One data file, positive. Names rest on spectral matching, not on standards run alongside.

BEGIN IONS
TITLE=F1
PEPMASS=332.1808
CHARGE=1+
84.042 37 C4H6NO+
84.080 34 C5H10N+
86.095 100 C5H12N+
102.053 88 C4H8NO2+
127.084 25
130.085 87 C6H12NO2+
132.100 50 C6H14NO2+
144.079 28 C10H10N+
149.057 27
155.080 30 C7H11N2O2+
173.090 66 C7H13N2O3+
187.107 23 C8H15N2O3+
197.126 27 C10H17N2O2+
285.176 30
END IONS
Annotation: Likely formula C14H25N3O6 ([M+H]+, ion C14H26N3O6+). Eluted at 1.2 min.
Ranked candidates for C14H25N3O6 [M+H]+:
  Glu-Ala-Ile, CCC(C)C(NC(=O)C(C)NC(=O)C(N)CCC(=O)O)C(=O)O, p=0.08
  Glu-Ala-Leu, CC(C)CC(NC(=O)C(C)NC(=O)C(N)CCC(=O)O)C(=O)O, p=0.03
  none of these, p=0.89

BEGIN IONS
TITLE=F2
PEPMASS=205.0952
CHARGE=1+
91.053 8 C7H7+
115.051 24
117.056 15
118.063 100 C8H8N+ from *c1c[nH]c2ccccc12
119.066 9
130.063 19 C9H8N+ indolylmethyl (quinolinium)
132.078 31 C9H10N+ from *Cc1c[nH]c2ccccc12
142.063 31 C10H8N+ (CH5NO2 lost)
143.070 51
144.078 46 C10H10N+ (CH3NO2 lost)
146.058 84 C9H8NO+ (C2H5NO lost)
159.090 14 C10H11N2+ tryptophan immonium
170.058 14 C11H8NO+ (H2O + NH3 lost)
188.068 12 C11H10NO2+ (NH3 lost)
END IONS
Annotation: C11H12N2O2, seen as [M+H]+. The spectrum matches Tryptophan, NC(Cc1c[nH]c2ccccc12)C(=O)O (MSI level 2). Belongs to Organoheterocyclic compounds > Indoles and derivatives. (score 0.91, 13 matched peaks). Eluted at 1.2 min.

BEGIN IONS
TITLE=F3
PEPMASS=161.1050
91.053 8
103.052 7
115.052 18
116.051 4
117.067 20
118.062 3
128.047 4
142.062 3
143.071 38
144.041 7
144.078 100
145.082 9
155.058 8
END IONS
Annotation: No confident match or formula. Eluted at 1.2 min.

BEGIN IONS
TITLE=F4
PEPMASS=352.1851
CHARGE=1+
72.080 14 C4H10N+
110.070 11 C5H8N3+
116.068 26 C5H10NO2+
120.078 100
129.099 15
136.073 32 C8H10NO+
143.116 37 C7H15N2O+
165.052 13 C9H9O3+
166.084 15 C9H12NO2+
182.079 10 C9H12NO3+
235.106 11 C12H15N2O3+
237.122 10 C12H17N2O3+
263.176 12
309.178 16 C16H25N2O4+ (HNCO lost)
END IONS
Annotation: Likely formula C17H25N3O5 ([M+H]+, ion C17H26N3O5+). Eluted at 1.2 min.

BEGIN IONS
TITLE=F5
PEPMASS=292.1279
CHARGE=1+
84.079 8 C5H10N+
91.052 19 C7H7+
110.069 5 C5H8N3+
119.047 21 C8H7O+
120.079 12
129.100 3
136.073 100 C8H10NO+
137.078 3
146.057 7 C9H8NO+
159.090 4 C10H11N2+
188.067 18 C11H10NO2+
END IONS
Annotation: The ion is C14H18N3O4+. Class: Carboxylic acids and derivatives. Eluted at 1.4 min.

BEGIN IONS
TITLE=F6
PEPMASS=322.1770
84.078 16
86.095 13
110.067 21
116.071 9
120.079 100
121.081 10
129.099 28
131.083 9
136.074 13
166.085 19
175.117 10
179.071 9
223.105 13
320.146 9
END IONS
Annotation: No confident match or formula. Eluted at 1.4 min.

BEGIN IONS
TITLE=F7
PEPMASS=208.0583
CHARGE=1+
116.047 17 C8H6N+ (C2H4O4 lost)
134.058 18 C8H8NO+ (C2H2O3 lost)
144.042 33 C9H6NO+ (CH2O2 + H2O lost)
148.036 9 C8H6NO2+ (C2H4O2 lost)
162.053 100 C9H8NO2+ (CH2O2 lost)
163.056 8
END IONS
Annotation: Likely formula C10H9NO4 ([M+H]+, ion C10H10NO4+). Class: Indoles and derivatives. Eluted at 1.6 min.
Ranked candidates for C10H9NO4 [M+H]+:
  2-(7-hydroxy-2-oxo-1,3-dihydroindol-3-yl)acetic acid, O=C(O)CC1C(=O)Nc2c(O)cccc21, p=0.14
  2-(6-hydroxy-2-oxo-1,3-dihydroindol-3-yl)acetic acid, O=C(O)CC1C(=O)Nc2cc(O)ccc21, p=0.05
  2-(5-hydroxy-2-oxo-1,3-dihydroindol-3-yl)acetic acid, O=C(O)CC1C(=O)Nc2ccc(O)cc21 (in silico), p=0.03
  none of these, p=0.78

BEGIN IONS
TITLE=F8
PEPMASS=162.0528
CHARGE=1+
63.023 6 C5H3+ (C4H5NO2 lost)
79.054 5 C6H7+ (C3HNO2 lost)
89.036 51 C7H5+ (C2H3NO2 lost)
90.038 5
91.052 8
106.062 9
107.047 18 C7H7O+ (C2HNO lost)
116.047 100 C8H6N+ (CH2O2 lost)
117.051 13
134.056 31
143.069 9
144.042 77 C9H6NO+ (H2O lost)
144.079 12
162.053 38 C9H8NO2+ (precursor)
END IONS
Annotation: Likely formula C9H7NO2 ([M+H]+, ion C9H8NO2+). Class: Quinolines and derivatives. Eluted at 1.6 min.
Ranked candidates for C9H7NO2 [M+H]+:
  2,8-Quinolinediol, O=c1ccc2cccc(O)c2[nH]1, p=0.14
  quinoline-2,6-diol, Oc1ccc2nc(O)ccc2c1, p=0.04
  Quinoline-4,8-diol, Oc1ccnc2c(O)cccc12, p=0.04
  none of these, p=0.78

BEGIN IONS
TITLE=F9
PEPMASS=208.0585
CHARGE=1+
92.047 4
116.047 18 C8H6N+ (C2H4O4 lost)
134.058 18 C8H8NO+ (C2H2O3 lost)
144.042 32 C9H6NO+ (CH2O2 + H2O lost)
145.045 3
148.037 9 C8H6NO2+ (C2H4O2 lost)
162.053 100 C9H8NO2+ (CH2O2 lost)
163.056 7
END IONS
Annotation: Likely formula C10H9NO4 ([M+H]+, ion C10H10NO4+). Class: Indoles and derivatives. Eluted at 1.7 min.
Ranked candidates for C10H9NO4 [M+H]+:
  2-(7-hydroxy-2-oxo-1,3-dihydroindol-3-yl)acetic acid, O=C(O)CC1C(=O)Nc2c(O)cccc21, p=0.14
  2-(6-hydroxy-2-oxo-1,3-dihydroindol-3-yl)acetic acid, O=C(O)CC1C(=O)Nc2cc(O)ccc21, p=0.05
  2-(5-hydroxy-2-oxo-1,3-dihydroindol-3-yl)acetic acid, O=C(O)CC1C(=O)Nc2ccc(O)cc21 (in silico), p=0.03
  none of these, p=0.78

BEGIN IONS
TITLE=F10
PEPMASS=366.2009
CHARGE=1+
84.042 6 C4H6NO+
84.080 7 C5H10N+
86.095 6 C5H12N+
102.053 12 C4H8NO2+
110.069 9
120.079 100
121.083 12
129.102 8 C6H13N2O+
130.084 14 C6H12NO2+
136.073 14 C8H10NO+
155.079 11 C7H11N2O2+
166.084 16 C9H12NO2+
173.090 14 C7H13N2O3+
219.150 6
END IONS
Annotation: Likely formula C18H27N3O5 ([M+H]+, ion C18H28N3O5+). Eluted at 1.7 min.

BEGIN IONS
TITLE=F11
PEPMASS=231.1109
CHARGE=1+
118.063 6 C8H8N+
130.063 18 C9H8N+ indolylmethyl (quinolinium)
143.070 45
144.077 29
146.057 9 C9H8NO+ (C4H7NO lost)
154.062 13 C11H8N+ (C2H7NO2 lost)
155.069 5
156.078 13 C11H10N+ (C2H5NO2 lost)
157.087 10
158.094 100 C11H12N+ (C2H3NO2 lost)
159.097 9
168.078 31 C12H10N+ (CH5NO2 lost)
169.086 6
170.095 5 C12H12N+ (CH3NO2 lost)
END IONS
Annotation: [M+H]+, C13H14N2O2, CC1NC(C(=O)O)Cc2c1[nH]c1ccccc21, Tetrahydroharman-3-carboxylic acid [level 2]. Class: Alkaloids and derivatives > Harmala alkaloids. Eluted at 1.7 min.

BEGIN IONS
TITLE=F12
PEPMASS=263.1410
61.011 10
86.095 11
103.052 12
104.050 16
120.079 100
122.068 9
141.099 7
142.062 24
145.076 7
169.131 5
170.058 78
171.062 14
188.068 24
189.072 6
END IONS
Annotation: No confident match or formula. Eluted at 1.8 min.

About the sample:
Species: Homo sapiens
Instrument: maXis
Method: positive polarity, maXis Q-TOF
Material: homogenized human fecal material
Dataset: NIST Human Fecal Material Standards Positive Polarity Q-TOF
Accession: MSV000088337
